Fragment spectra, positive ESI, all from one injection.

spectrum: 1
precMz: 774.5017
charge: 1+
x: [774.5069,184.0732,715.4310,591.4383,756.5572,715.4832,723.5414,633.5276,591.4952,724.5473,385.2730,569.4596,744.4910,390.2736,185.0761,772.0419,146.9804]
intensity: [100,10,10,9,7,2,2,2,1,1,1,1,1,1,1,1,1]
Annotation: The ion is C42H74NNaO8P+. Class: Glycerophospholipids. RT = 319 s.
Peak formulas, by exact mass: 385.2730 C25H37O3+; 390.2736 C18H42NNaO4P+; 715.4310 C39H65NaO8P+ (loss of C3H9N); 744.4910 C41H72NNaO7P+ (loss of CH2O); 774.5069 precursor

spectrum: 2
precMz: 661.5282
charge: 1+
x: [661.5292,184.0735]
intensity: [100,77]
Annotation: Lipid: SM 31:1;O2 (C36H73N2O6P, [M+H]+). RT = 284 s.
Peak formulas, by exact mass: 184.0735 C5H15NO4P+; 661.5292 precursor

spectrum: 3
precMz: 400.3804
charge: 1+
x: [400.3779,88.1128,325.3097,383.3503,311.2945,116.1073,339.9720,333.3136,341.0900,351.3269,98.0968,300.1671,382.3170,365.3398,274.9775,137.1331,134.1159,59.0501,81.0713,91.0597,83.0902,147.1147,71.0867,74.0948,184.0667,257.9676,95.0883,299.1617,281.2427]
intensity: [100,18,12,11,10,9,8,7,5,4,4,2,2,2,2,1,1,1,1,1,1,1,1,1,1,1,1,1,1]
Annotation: Ion C24H50NO3+, likely [M+H]+ of C24H49NO3; structure open. Class: Fatty Acyls. RT = 268 s.
Structure candidates for C24H49NO3 [M+H]+, most likely first: N,N-bis(2-hydroxypropyl)octadecanamide, CCCCCCCCCCCCCCCCCC(=O)N(CC(C)O)CC(C)O: 0.06; N,N-bis(3-hydroxypropyl)octadecanamide, CCCCCCCCCCCCCCCCCC(=O)N(CCCO)CCCO: 0.04; not listed: 0.90
Peak formulas, by exact mass: 88.1128 C5H14N+; 98.0968 C6H12N+; 116.1073 C6H14NO+; 137.1331 C10H17+; 311.2945 C20H39O2+ (loss of C4H11NO); 325.3097 C21H41O2+ (loss of C3H9NO); 333.3136 C23H41O+ (loss of CH9NO2); 351.3269 C23H43O2+ (loss of CH7NO); 365.3398 C24H45O2+ (loss of H2O + NH3); 383.3503 C24H47O3+ (loss of NH3); 400.3779 precursor

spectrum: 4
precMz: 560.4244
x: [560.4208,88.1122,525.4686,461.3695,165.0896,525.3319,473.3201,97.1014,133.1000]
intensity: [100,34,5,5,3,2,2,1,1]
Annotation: No confident match or formula. RT = 281 s

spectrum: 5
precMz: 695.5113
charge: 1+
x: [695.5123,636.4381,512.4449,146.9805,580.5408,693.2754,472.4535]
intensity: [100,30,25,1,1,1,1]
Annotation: Lipid SM 32:2;O2 (C37H73N2O6P, [M+Na]+); chains and positions are not fixed. RT = 274 s.
Peak formulas, by exact mass: 636.4381 C34H64NNaO6P+ (loss of C3H9N); 695.5123 precursor

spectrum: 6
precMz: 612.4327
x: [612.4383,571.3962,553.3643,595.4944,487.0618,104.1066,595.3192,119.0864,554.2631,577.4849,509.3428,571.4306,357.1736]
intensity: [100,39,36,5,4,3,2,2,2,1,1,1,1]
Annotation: Not annotated. RT = 254 s

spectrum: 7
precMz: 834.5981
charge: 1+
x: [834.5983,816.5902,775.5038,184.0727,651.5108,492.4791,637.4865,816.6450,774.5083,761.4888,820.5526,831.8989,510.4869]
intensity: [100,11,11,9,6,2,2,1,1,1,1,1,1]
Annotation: Level 3: PC 40:6 | C48H84NO8P | [M+H]+. Only the total of carbons and double bonds is known. RT = 315 s.
Peak formulas, by exact mass: 184.0727 C5H15NO4P+; 492.4791 C32H62NO2+; 510.4869 C32H64NO3+; 816.5902 C48H83NO7P+ (loss of H2O); 834.5983 precursor

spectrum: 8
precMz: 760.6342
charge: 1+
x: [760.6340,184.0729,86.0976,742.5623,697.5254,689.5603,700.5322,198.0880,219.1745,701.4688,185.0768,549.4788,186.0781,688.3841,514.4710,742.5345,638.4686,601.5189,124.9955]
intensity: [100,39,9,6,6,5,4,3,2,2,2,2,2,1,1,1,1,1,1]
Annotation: The ion is C42H87N3O6P+. RT = 315 s.
Peak formulas, by exact mass: 184.0729 C5H15NO4P+; 219.1745 C15H23O+; 689.5603 C38H78N2O6P+ (loss of C4H9N); 760.6340 precursor

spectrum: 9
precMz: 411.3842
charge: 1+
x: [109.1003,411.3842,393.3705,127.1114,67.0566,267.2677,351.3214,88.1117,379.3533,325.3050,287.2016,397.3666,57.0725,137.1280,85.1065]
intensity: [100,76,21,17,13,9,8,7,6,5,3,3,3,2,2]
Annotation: The ion is C26H51O3+. Class: Fatty Acyls. RT = 278 s.
Peak formulas, by exact mass: 109.1003 C8H13+; 127.1114 C8H15O+; 267.2677 C18H35O+ (loss of C8H16O2); 393.3705 C26H49O2+ (loss of H2O); 411.3842 precursor

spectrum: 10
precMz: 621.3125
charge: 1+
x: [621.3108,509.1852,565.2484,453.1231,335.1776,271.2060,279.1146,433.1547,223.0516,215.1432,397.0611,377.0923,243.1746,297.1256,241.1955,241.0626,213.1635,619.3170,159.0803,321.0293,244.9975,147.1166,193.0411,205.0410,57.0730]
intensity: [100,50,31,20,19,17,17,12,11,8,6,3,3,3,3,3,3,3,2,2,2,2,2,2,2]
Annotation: Ion C33H51O7P2+, likely [M+H]+ of C33H50O7P2; structure open. Class: Benzene and substituted derivatives. RT = 289 s.
Structure candidates for C33H50O7P2 [M+H]+, most likely first: CC(C)(C)c1ccc(OP2OCC3(CO2)COP(=O)(Oc2ccc(C(C)(C)C)cc2C(C)(C)C)OC3)c(C(C)(C)C)c1: 0.30; CC(C)(C)c1ccc(OP2(=O)OCC3(CO2)COP(=O)(c2ccc(C(C)(C)C)cc2C(C)(C)C)OC3)c(C(C)(C)C)c1 (in silico): 0.04; not listed: 0.66
Peak formulas, by exact mass: 147.1166 C11H15+; 159.0803 C11H11O+; 213.1635 C16H21+; 215.1432 C15H19O+; 223.0516 C11H12O3P+; 241.0626 C11H14O4P+; 241.1955 C18H25+; 243.1746 C17H23O+; 244.9975 C5H11O7P2+; 271.2060 C19H27O+; 279.1146 C15H20O3P+; 377.0923 C15H23O7P2+; 397.0611 C17H19O7P2+; 433.1547 C19H31O7P2+ (loss of C14H20); 453.1231 C21H27O7P2+ (loss of C12H24); 509.1852 C25H35O7P2+ (loss of C8H16); 565.2484 C29H43O7P2+ (loss of C4H8); 621.3108 precursor

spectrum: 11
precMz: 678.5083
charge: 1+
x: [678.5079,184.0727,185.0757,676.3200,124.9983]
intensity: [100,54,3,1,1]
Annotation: Lipid: PC 28:0 (C36H72NO8P, [M+H]+). Sum composition; the individual chains are not resolved. RT = 325 s.
Peak formulas, by exact mass: 184.0727 C5H15NO4P+; 678.5079 precursor

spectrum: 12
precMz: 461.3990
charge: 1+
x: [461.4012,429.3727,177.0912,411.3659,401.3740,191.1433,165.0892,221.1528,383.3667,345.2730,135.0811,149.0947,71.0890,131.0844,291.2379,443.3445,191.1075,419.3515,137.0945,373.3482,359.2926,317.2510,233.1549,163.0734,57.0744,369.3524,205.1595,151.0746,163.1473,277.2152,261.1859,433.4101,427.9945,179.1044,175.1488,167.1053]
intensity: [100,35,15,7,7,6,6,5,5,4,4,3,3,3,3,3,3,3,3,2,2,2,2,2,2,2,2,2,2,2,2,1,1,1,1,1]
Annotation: Ion C30H53O3+, likely [M+H]+ of C30H52O3; structure open. RT = 324 s.
Structure candidates for C30H52O3 [M+H]+, most likely first: COC12OC(C)(CCCC(C)CCCC(C)CCCC(C)C)CCC1=C(C)C(=O)C(C)=C2C: 0.23; COCc1c(C)c(C)c(O)c2c1OC(C)(CCCC(C)CCCC(C)CCCC(C)C)CC2: 0.11; COCc1c(C)c2c(c(C)c1O)CCC(C)(CCCC(C)CCCC(C)CCCC(C)C)O2: 0.06; COC1Cc2c(C)c(O)c(C)c(C)c2OC1(C)CCCC(C)CCCC(C)CCCC(C)C: 0.06; COC(C)(CCCC(C)CCCC(C)CCCC(C)C)CCC1=C(C)C(=O)C(C)=C(C)C1=O: 0.06; not listed: 0.48
Peak formulas, by exact mass: 131.0844 C10H11+; 135.0811 C9H11O+; 151.0746 C9H11O2+; 163.1473 C12H19+; 177.0912 C11H13O2+; 191.1433 C13H19O+; 205.1595 C14H21O+; 221.1528 C14H21O2+; 261.1859 C17H25O2+; 277.2152 C18H29O2+ (loss of C12H24O); 359.2926 C24H39O2+ (loss of C6H14O); 369.3524 C27H45+ (loss of C3H8O3); 383.3667 C28H47+ (loss of C2H6O3); 419.3515 C27H47O3+ (loss of C3H6); 429.3727 C29H49O2+ (loss of CH4O); 461.4012 precursor

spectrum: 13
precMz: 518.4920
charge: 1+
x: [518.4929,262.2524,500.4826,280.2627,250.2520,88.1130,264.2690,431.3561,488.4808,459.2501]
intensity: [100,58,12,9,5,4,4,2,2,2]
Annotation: The ion is C34H64NO2+. RT = 323 s.
Peak formulas, by exact mass: 250.2520 C17H32N+; 262.2524 C18H32N+; 264.2690 C18H34N+; 280.2627 C18H34NO+; 500.4826 C34H62NO+ (loss of H2O); 518.4929 precursor

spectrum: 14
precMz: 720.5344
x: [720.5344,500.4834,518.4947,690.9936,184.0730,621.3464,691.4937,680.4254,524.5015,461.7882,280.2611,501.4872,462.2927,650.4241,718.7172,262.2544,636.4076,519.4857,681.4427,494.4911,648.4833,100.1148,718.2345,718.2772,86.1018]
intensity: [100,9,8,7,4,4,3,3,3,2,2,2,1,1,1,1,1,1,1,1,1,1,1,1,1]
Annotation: No annotation. RT = 326 s

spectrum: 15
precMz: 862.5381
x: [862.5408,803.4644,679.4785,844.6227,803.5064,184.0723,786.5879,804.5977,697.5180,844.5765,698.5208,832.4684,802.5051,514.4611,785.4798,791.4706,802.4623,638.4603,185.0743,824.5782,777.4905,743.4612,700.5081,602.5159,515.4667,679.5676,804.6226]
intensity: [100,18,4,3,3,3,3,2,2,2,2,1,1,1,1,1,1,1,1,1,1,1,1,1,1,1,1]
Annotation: Unknown. RT = 310 s

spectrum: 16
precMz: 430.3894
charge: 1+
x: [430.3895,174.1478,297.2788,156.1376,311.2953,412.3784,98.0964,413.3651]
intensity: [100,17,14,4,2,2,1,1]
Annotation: Ion C25H52NO4+, likely [M+H]+ of C25H51NO4; structure open. Class: Fatty Acyls. RT = 260 s.
Structure candidates for C25H51NO4 [M+H]+, most likely first: CCCCCCCCCCCCCCCC(=O)OC(C)CN(CC(C)O)CC(C)O (in silico): 0.17; not listed: 0.83
Peak formulas, by exact mass: 98.0964 C6H12N+; 156.1376 C9H18NO+; 174.1478 C9H20NO2+; 297.2788 C19H37O2+ (loss of C6H15NO2); 311.2953 C20H39O2+ (loss of C5H13NO2); 412.3784 C25H50NO3+ (loss of H2O); 430.3895 precursor

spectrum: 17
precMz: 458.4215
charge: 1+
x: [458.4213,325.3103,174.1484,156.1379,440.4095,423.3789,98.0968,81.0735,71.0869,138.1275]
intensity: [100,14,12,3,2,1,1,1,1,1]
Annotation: Ion C27H56NO4+, likely [M+H]+ of C27H55NO4; structure open. Class: Fatty Acyls. RT = 306 s.
Structure candidates for C27H55NO4 [M+H]+, most likely first: CCCCCCCCCCCCCCCCCC(=O)OC(C)CN(CC(C)O)CC(C)O (in silico): 0.10; not listed: 0.90
Peak formulas, by exact mass: 98.0968 C6H12N+; 156.1379 C9H18NO+; 174.1484 C9H20NO2+; 325.3103 C21H41O2+ (loss of C6H15NO2); 440.4095 C27H54NO3+ (loss of H2O); 458.4213 precursor

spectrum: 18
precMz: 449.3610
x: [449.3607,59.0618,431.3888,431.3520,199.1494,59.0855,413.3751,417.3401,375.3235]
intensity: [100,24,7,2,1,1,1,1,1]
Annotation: Unknown. RT = 264 s

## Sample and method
Run type: pooled QC
Data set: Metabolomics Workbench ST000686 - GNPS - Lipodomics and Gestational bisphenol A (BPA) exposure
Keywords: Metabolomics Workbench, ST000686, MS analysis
